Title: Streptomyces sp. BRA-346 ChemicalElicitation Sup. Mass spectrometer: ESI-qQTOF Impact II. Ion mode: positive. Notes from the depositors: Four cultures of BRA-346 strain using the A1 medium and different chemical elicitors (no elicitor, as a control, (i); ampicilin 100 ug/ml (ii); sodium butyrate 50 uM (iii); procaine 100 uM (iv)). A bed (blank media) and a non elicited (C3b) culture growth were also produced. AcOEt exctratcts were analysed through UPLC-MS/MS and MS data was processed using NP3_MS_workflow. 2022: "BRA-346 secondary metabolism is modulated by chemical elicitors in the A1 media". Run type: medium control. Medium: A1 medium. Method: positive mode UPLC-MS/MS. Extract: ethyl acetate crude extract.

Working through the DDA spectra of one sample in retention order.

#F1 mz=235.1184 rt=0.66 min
Small	207.124 [C10H15N4O+ (loss of CO)] / 166.061 [C7H8N3O2+ (loss of C4H7N)] / 162.102 [C9H12N3+ (loss of C2H3NO2)] / 138.065 [C6H8N3O+ (loss of C5H7NO)] / 130.066 / 111.074 / 93.045 [C5H5N2+] / 83.061 [C4H7N2+] / 82.053 / 81.045 [C4H5N2+] / 70.066 [C4H8N+ pyrrolinium (proline/pyrrolidine immonium)]
Large	235.119 [C11H15N4O2+ precursor] / 110.071 [C5H8N3+ histidine immonium]
[M+H]+ of Cyclo(his-pro) (C11H14N4O2); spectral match. O=C1NC(Cc2cnc[nH]2)C(=O)N2CCCC12. (Organic acids and derivatives > Carboxylic acids and derivatives)

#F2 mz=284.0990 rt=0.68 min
Small	135.030 [C5H3N4O+] / 110.035 [C4H4N3O+]
Large	153.040 [C5H5N4O2+] / 152.057 [C5H6N5O+]
C10H14N5O5+; most likely C10H13N5O5 as [M+H]+. No structure assigned. Likely class: Purine nucleosides. Estimated probability 1.00.
Chance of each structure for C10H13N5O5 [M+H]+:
  Guanosine, Nc1nc2c(ncn2C2OC(CO)C(O)C2O)c(=O)[nH]1: 0.43
  other: 0.57

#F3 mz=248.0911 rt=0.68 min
Small	248.094 / 160.072 / 131.068 / 86.097
Large	159.067 [C10H9NO+•] / 158.060 [C10H8NO+ (loss of C3H6O3)] / 130.065 [C9H8N+]
C13H14NO4+; most likely C13H13NO4 as [M+H]+. No structure assigned. Estimated probability 0.94.
Chance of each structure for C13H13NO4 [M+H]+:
  methyl 2,3-dihydroxy-3-quinolin-4-ylpropanoate, COC(=O)C(O)C(O)c1ccnc2ccccc12: 0.12
  methyl 2,3-dihydroxy-3-quinolin-6-ylpropanoate, COC(=O)C(O)C(O)c1ccc2ncccc2c1: 0.04
  other: 0.84

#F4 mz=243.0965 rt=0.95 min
Small	153.099 / 128.054 / 125.072 / 117.057 [C8H7N+•] / 110.022 / 99.046 / 84.047 / 70.065 [C4H8N+]
Large	181.098 [C9H13N2O2+ (loss of CH2O3)] / 127.051
C10H15N2O5+; most likely C10H14N2O5 as [M+H]+. No structure assigned. Estimated probability 0.95.
Chance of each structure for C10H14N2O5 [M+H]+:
  Thymidine, Cc1cn(C2CC(O)C(CO)O2)c(=O)[nH]c1=O: 0.46
  Cc1cn(CC2COC(CO)O2)c(=O)[nH]c1=O: 0.06
  other: 0.48

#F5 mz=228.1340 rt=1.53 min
Small	212.113 / 170.102 / 142.106 / 113.107 [C6H13N2+] / 113.035 / 96.081 [C6H10N+] / 87.098 / 86.097
Large	211.108 [C10H15N2O3+ (loss of NH3)] / 169.097 [C8H13N2O2+ (loss of C2H5NO)] / 141.103 [C7H13N2O+ (loss of C3H5NO2)] / 85.040 [C3H5N2O+]
C10H18N3O3+; most likely C10H17N3O3 as [M+H]+. No structure assigned. Likely class: Carboxylic acids and derivatives. Estimated probability 0.89.
Chance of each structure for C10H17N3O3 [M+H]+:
  Cordycedipeptide A, CCC(C)C1NC(=O)C(CC(N)=O)NC1=O: 0.39
  CC(C)CC1NC(=O)C(CC(N)=O)NC1=O: 0.20
  other: 0.41

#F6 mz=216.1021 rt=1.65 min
Small	216.104 / 159.065 / 131.069 / 116.005 / 103.054 [C8H7+] / 95.049 / 95.008
Large	158.060 [C10H8NO+ (loss of C3H6O)] / 130.065 [C9H8N+ (loss of C4H6O2)]
C13H14NO2+; most likely C13H13NO2 as [M+H]+. No structure assigned. Estimated probability 0.91.

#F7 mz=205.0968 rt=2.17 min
Small	170.060 [C11H8NO+ (loss of H2O + NH3)] / 159.092 [C10H11N2+ tryptophan immonium] / 147.063 / 143.073 [C10H9N+•] / 142.065 [C10H8N+ (loss of CH5NO2)] / 132.080 [C9H10N+ (loss of C2H3NO2)] / 130.065 [C9H8N+ indolylmethyl (quinolinium)]
Large	188.070 [C11H10NO2+ (loss of NH3)] / 146.060 [C9H8NO+ (loss of C2H5NO)] / 144.080 [C10H10N+ (loss of CH3NO2)] / 118.065 [C8H8N+ (loss of C3H5NO2)] / 117.057 [C8H7N+•] / 115.054 [C9H7+ (loss of C2H6N2O2)] / 91.054 [C7H7+]
[M+H]+ of Tryptophan (C11H12N2O2); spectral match. NC(Cc1c[nH]c2ccccc12)C(=O)O. Belongs to Indoles and derivatives.

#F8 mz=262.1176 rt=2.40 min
Small	246.095 / 204.084 / 176.089 / 158.060 / 130.064 [C9H8N+] / 120.082 / 115.056 / 103.055 / 93.071 / 92.056
Large	245.092 [C13H13N2O3+ (loss of NH3)] / 203.081 [C11H11N2O2+ (loss of C2H5NO)] / 175.087 [C10H11N2O+ (loss of C3H5NO2)] / 91.054 [C7H7+]
C13H16N3O3+; most likely C13H15N3O3 as [M+H]+. No structure assigned. Estimated probability 0.84.
Chance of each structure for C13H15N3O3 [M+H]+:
  2-[(2S,5S)-5-benzyl-3,6-dioxopiperazin-2-yl]acetamide, NC(=O)CC1NC(=O)C(Cc2ccccc2)NC1=O (in silico): 0.21
  other: 0.79

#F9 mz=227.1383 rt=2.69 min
Small	199.144 [C10H19N2O2+ (loss of CO)] / 116.070 / 87.062 / 86.097 [C5H12N+] / 72.044 [C3H6NO+] / 68.049 [C4H6N+]
Large	227.137 [C11H19N2O3+ precursor] / 114.091 [C6H12NO+] / 86.060 [C4H8NO+]
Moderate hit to cyclo(L-Leu-L-4-Hyp), CC(C)CC1NC(=O)C2CC(O)CN2C1=O; C11H18N2O3 as [M+H]+. The formula is firmer than the structure. Compound class: Organic acids and derivatives / Carboxylic acids and derivatives.

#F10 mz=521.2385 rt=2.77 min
Small	262.127 / 155.082 / 136.076 [C8H10NO+] / 107.049
Large	261.123 [C14H17N2O3+]
Ion formula C28H33N4O6+; adduct and structure open. Likely class: Carboxylic acids and derivatives. Estimated probability 1.00.

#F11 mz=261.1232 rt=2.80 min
Small	233.128 [C13H17N2O2+ (loss of CO)] / 197.129 / 154.073 [C7H10N2O2+•] / 147.044 [C9H7O2+] / 137.079 / 113.071 [C5H9N2O+] / 108.053 / 98.060 [C5H8NO+]
Large	261.123 [C14H17N2O3+ precursor] / 155.081 [C7H11N2O2+] / 136.076 [C8H10NO+ tyrosine immonium] / 107.049 [C7H7O+ hydroxybenzyl] / 91.054 [C7H7+ benzyl/tropylium] / 70.066 [C4H8N+ pyrrolinium (proline/pyrrolidine immonium)]
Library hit: cyclo(tyrosyl-prolyl); C14H16N2O3; [M+H]+; O=C1C(Cc2ccc(O)cc2)N=C(O)C2CCCN12. Compound class: Organic acids and derivatives / Carboxylic acids and derivatives.

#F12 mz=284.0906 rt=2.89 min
Small	205.096 / 160.072 / 131.069 / 129.058 / 120.081
Large	159.067 [C10H9NO+•] / 158.060 [C10H8NO+] / 130.065 [C9H8N+] / 79.021
C16H14NO4+; most likely C16H13NO4 as [M+H]+. No structure assigned. Estimated probability 0.76.

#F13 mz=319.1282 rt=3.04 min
Small	265.096 / 241.097 [C14H13N2O2+ (loss of C2H6O3)] / 212.089 / 198.076 [C9H12NO4+] / 197.071 [C12H9N2O+] / 195.092 [C13H11N2+] / 183.088 / 181.076 [C12H9N2+] / 154.065 / 115.056
Large	319.128 [C16H19N2O5+ precursor] / 301.116 [C16H17N2O4+ (loss of H2O)] / 211.086 [C13H11N2O+] / 182.083 [C12H10N2+•]
C16H19N2O5+; most likely C16H18N2O5 as [M+H]+. No structure assigned. Estimated probability 0.97.
Chance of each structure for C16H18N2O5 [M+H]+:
  1-(1H-benzo[f]benzimidazol-2-yl)pentane-1,2,3,4,5-pentol, OCC(O)C(O)C(O)C(O)c1nc2cc3ccccc3cc2[nH]1: 0.15
  1-(1H-perimidin-2-yl)pentane-1,2,3,4,5-pentol, OCC(O)C(O)C(O)C(O)C1=Nc2cccc3cccc(c23)N1: 0.13
  1-(9H-pyrido[3,4-b]indol-1-yl)pentane-1,2,3,4,5-pentol, OCC(O)C(O)C(O)C(O)c1nccc2c1[nH]c1ccccc12 (in silico): 0.12
  OCc1cc2c([nH]c3ccccc32)c(C(O)C(O)C(O)CO)n1: 0.05
  other: 0.55

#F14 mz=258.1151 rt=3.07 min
Small	181.105 / 122.068 / 105.045 / 95.049 / 93.070 [C7H9+] / 91.054 [C7H7+]
Large	180.102 [C10H14NO2+ (loss of C2H6OS)] / 138.091 [C8H12NO+] / 121.065 [C8H9O+] / 103.054 [C8H7+]
Ion formula C12H20NO3S+; adduct and structure open. Estimated probability 0.96.

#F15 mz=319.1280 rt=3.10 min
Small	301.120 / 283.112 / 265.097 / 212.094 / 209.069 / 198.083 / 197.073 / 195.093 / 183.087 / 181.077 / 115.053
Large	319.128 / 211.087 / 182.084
Unknown.

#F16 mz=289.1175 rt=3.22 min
Small	253.097 [C15H13N2O2+ (loss of 2 H2O)] / 241.098 / 212.091 / 209.068 / 197.071 [C12H9N2O+ (loss of C3H8O3)] / 195.093 / 183.090 / 181.077 / 155.072 / 154.066
Large	289.118 [C15H17N2O4+ precursor] / 271.107 [C15H15N2O3+ (loss of H2O)] / 211.086 [C13H11N2O+ (loss of C2H6O3)] / 182.084 [C12H10N2+•]
C15H17N2O4+; most likely C15H16N2O4 as [M+H]+. No structure assigned. Estimated probability 1.00.
Chance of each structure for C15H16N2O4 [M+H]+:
  OCC(O)C(O)C(O)c1nccc2c1[nH]c1ccccc12 (in silico): 0.15
  other: 0.85

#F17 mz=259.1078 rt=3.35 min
Small	212.091 / 197.070 [C12H9N2O+ (loss of C2H6O2)] / 195.091 [C13H11N2+ (loss of CH2O2 + H2O)] / 183.088 / 181.076 [C12H9N2+ (loss of C2H6O3)] / 155.070 [C8H11O3+] / 154.068 / 147.072 / 115.056
Large	259.107 [C14H15N2O3+ precursor] / 241.097 [C14H13N2O2+ (loss of H2O)] / 211.085 [C13H11N2O+ (loss of CH4O2)] / 182.083 [C12H10N2+•]
C14H15N2O3+; most likely C14H14N2O3 as [M+H]+. No structure assigned. Estimated probability 0.99.
Chance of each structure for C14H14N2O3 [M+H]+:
  OCC(O)C(O)c1nccc2c1[nH]c1ccccc12 (in silico): 0.16
  OC(O)C(O)Cc1nccc2c1[nH]c1ccccc12 (in silico): 0.03
  other: 0.81

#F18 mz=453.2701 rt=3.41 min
Small	228.142 / 181.133 [C10H17N2O+] / 153.139 [C9H17N2+] / 86.097 [C5H12N+] / 86.060 [C4H8NO+]
Large	227.139 [C11H19N2O3+]
Ion formula C22H37N4O6+; adduct and structure open. Likely class: Carboxylic acids and derivatives. Estimated probability 1.00.

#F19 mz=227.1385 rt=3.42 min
Small	209.127 [C11H17N2O2+ (loss of H2O)] / 199.144 [C10H19N2O2+ (loss of CO)] / 182.136 / 154.140 / 124.112 [C8H14N+] / 114.092 [C6H12NO+] / 114.054 [C5H8NO2+] / 70.066 [C4H8N+]
Large	227.138 [C11H19N2O3+ precursor] / 181.133 [C10H17N2O+ (loss of CH2O2)] / 153.138 [C9H17N2+ (loss of C2H2O3)] / 86.096 [C5H12N+] / 86.060 [C4H8NO+] / 68.049 [C4H6N+]
Ion formula C11H19N2O3+; adduct and structure open. Likely class: Carboxylic acids and derivatives. Estimated probability 1.00.

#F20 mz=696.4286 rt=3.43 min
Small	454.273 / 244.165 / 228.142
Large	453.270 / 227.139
No confident match or formula.

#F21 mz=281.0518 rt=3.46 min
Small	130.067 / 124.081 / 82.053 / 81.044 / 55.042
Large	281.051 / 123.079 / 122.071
Unknown.

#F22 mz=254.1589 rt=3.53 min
Small	164.064 / 146.052 / 115.038 / 109.029 / 97.028 [C5H5O2+] / 91.039 [C3H7O3+] / 87.044 [C4H7O2+] / 86.032 / 81.033 [C5H5O+] / 69.034 [C4H5O+]
Large	163.060 / 145.049 / 127.039 [C6H7O3+] / 85.029 [C4H5O2+]
C10H24NO6+; most likely C10H20O6 as [M+NH4]+. No structure assigned. Estimated probability 0.99.
Chance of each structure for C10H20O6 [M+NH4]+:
  Butyl-a-glucopyranoside, CCCCOC1OC(CO)C(O)C(O)C1O: 0.26
  2-butan-2-yloxy-6-(hydroxymethyl)oxane-3,4,5-triol, CCC(C)OC1OC(CO)C(O)C(O)C1O: 0.09
  2-(hydroxymethyl)-6-(2-methylpropoxy)oxane-3,4,5-triol, CC(C)COC1OC(CO)C(O)C(O)C1O: 0.07
  n-butyl-beta-d-fructopyranoside, CCCCOC1(CO)OCC(O)C(O)C1O: 0.03
  other: 0.55

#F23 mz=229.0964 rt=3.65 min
Small	212.090 / 183.089 / 155.072 / 115.055
Large	229.097 [C13H13N2O2+ precursor] / 211.086 [C13H11N2O+ (loss of H2O)] / 182.083 [C12H10N2+•] / 181.075 [C12H9N2+ (loss of CH4O2)] / 154.065 [C11H8N+ (loss of C2H5NO2)]
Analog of Velnacrine (Nc1c2c(nc3ccccc13)CCCC2O); mass difference +13.9793, +O -H2. Likely C13H12N2O2, observed as [M+H]+. Reads as CH2 oxidized to a carbonyl. The link is tentative.

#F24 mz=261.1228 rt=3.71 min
Small	233.127 [C13H17N2O2+ (loss of CO)] / 187.122 [C12H15N2+ (loss of C2H2O3)] / 170.097 / 170.068 / 136.075 [C8H10NO+] / 121.083 / 107.049 [C7H7O+] / 103.054 [C8H7+] / 91.054 [C7H7+] / 68.050 [C4H6N+]
Large	261.122 [C14H17N2O3+ precursor] / 215.117 [C13H15N2O+ (loss of CH2O2)] / 120.080 [C8H10N+] / 86.060 [C4H8NO+]
Ion formula C14H17N2O3+; adduct and structure open. Likely class: Carboxylic acids and derivatives. Estimated probability 1.00.

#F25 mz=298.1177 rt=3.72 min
Small	281.093 [C16H13N2O3+ (loss of NH3)] / 255.111 [C15H15N2O2+ (loss of HNCO)] / 254.100 / 209.106 [C14H13N2+ (loss of C2H3NO3)] / 206.083 / 196.097 / 168.071
Large	298.118 [C16H16N3O3+ precursor] / 253.096 [C15H13N2O2+ (loss of CH3NO)] / 225.102 [C14H13N2O+ (loss of C2H3NO2)] / 223.085 [C14H11N2O+ (loss of C2H5NO2)] / 195.092 [C13H11N2+] / 182.083 [C12H10N2+•] / 181.076 [C12H9N2+]
C16H16N3O3+; most likely C16H15N3O3 as [M+H]+. No structure assigned. Estimated probability 0.78.

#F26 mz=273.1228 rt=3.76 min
Small	255.111 [C15H15N2O2+ (loss of H2O)] / 209.106 / 207.091 / 206.083 / 196.094 / 195.092 [C13H11N2+ (loss of C2H6O3)] / 193.075 / 183.088 / 181.076 [C12H9N2+ (loss of C3H8O3)] / 154.066 / 123.118 / 115.053 [C9H7+]
Large	273.122 [C15H17N2O3+ precursor] / 182.083 [C12H10N2+•]
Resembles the [M+H]+ spectrum of Velnacrine (Nc1c2c(nc3ccccc13)CCCC2O, m/z 215.1179); the precursor differs by +C2H2O2. That gives C15H16N2O3 ([M+H]+). The formula is firmer than the structure.

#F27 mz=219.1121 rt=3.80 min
Small	219.113 [C12H15N2O2+ precursor] / 191.119 / 174.091 / 146.097 [C10H12N+ (loss of C2H3NO2)] / 128.058 / 121.083 / 113.035 / 91.054 [C7H7+] / 85.040
Large	120.081 [C8H10N+ (loss of C4H5NO2)] / 103.054 [C8H7+]
C12H15N2O2+; most likely C12H14N2O2 as [M+H]+. No structure assigned. Likely class: Carboxylic acids and derivatives. Estimated probability 1.00.
Chance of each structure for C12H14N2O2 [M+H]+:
  Cyclo(L-Phe-Ala), CC1NC(=O)C(Cc2ccccc2)NC1=O: 0.45
  other: 0.55

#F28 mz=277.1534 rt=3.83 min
Small	277.156 [C15H21N2O3+ precursor] / 249.160 [C14H21N2O2+ (loss of CO)] / 232.138 / 204.138 [C13H18NO+ (loss of C2H3NO2)] / 137.081 / 119.050 [C8H7O+] / 114.090 [C6H12NO+] / 114.042 / 108.053
Large	171.113 [C8H15N2O2+] / 136.076 [C8H10NO+] / 107.049 [C7H7O+] / 91.054 [C7H7+] / 86.096 [C5H12N+]
[M+H]+ of Cyclo(Tyr-Leu) (C15H20N2O3); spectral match. C1(=O)NC(Cc2ccc(O)cc2)C(=O)NC1CC(C)C Isomers are not excluded. (Carboxylic acids and derivatives)

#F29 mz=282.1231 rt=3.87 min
Small	266.105 [C16H14N2O2+•] / 254.131 / 237.103 / 209.108 / 183.091 [C12H11N2+ (loss of C4H5NO2)] / 181.075 [C12H9N2+] / 169.079 / 115.056
Large	282.125 [C16H16N3O2+ precursor] / 265.097 [C16H13N2O2+ (loss of NH3)] / 195.091 [C13H11N2+ (loss of C3H5NO2)] / 182.084 [C12H10N2+•] / 157.076 [C10H9N2+] / 130.066 [C9H8N+]
C16H16N3O2+; most likely C16H15N3O2 as [M+H]+. No structure assigned. Estimated probability 0.92.

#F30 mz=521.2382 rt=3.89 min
Small	233.128 / 170.068 / 86.060 [C4H8NO+]
Large	262.126 / 261.123 [C14H17N2O3+] / 120.081 [C8H10N+]
Ion formula C28H33N4O6+; adduct and structure open. Likely class: Carboxylic acids and derivatives. Estimated probability 1.00.
